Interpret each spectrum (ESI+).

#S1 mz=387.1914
122.096 3 C8H12N+
124.112 6 C8H14N+
138.128 5 C9H16N+
144.081 12 C10H10N+
160.076 14 C10H10NO+
174.055 2 C10H8NO2+
197.107 3 C13H13N2+
210.113 4 C11H16NO3+
268.157 3
309.159 4 C16H23NO5+•
311.175 7
327.170 2 C19H23N2O3+ (C2H4O2 lost)
341.150 7 C19H21N2O4+ (C2H6O lost)
351.170 4 C21H23N2O3+ (2 H2O lost)
369.180 40 C21H25N2O4+ (H2O lost)
370.189 6 C21H26N2O4+•
378.184 2
387.191 100 precursor
Interpretation: Likely formula C21H26N2O5 ([M+H]+, ion C21H27N2O5+). Retention 94 s.

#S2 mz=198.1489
68.050 22 C4H6N+
79.055 16 C6H7+
93.070 12 C7H9+
121.101 40 C9H13+ (C2H7NO2 lost)
138.128 49 C9H16N+ (C2H4O2 lost)
166.123 100 C10H16NO+ (CH4O lost)
198.149 24 precursor
Interpretation: Composition C11H20NO2+; not identified further. Retention 94 s.

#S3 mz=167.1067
71.050 7 C4H7O+ (C6H8O lost)
79.055 9 C6H7+ (C4H8O2 lost)
81.071 18 C6H9+ (C4H6O2 lost)
84.960 59
93.070 10 C7H9+ (C3H6O2 lost)
97.065 6 C6H9O+ (C4H6O lost)
102.971 8
105.070 5 C8H9+ (C2H6O2 lost)
107.086 94 C8H11+ (C2H4O2 lost)
109.065 32 C7H9O+ (C3H6O lost)
121.101 20 C9H13+ (CH2O2 lost)
127.075 7 C7H11O2+ (C3H4 lost)
131.086 6 C10H11+ (2 H2O lost)
149.096 100 C10H13O+ (H2O lost)
167.107 88 precursor
Interpretation: Composition C10H15O2+; not identified further. Retention 94 s.

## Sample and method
Species: Tabernaemontana bovina
MS platform: Q Exactive
Preparation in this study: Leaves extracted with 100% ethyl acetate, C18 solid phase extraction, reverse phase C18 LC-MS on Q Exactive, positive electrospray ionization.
Material: leaves
Method: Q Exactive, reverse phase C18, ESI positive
Extract: ethyl acetate (100%)
Dataset: sdiv ecometabolomics toydataset
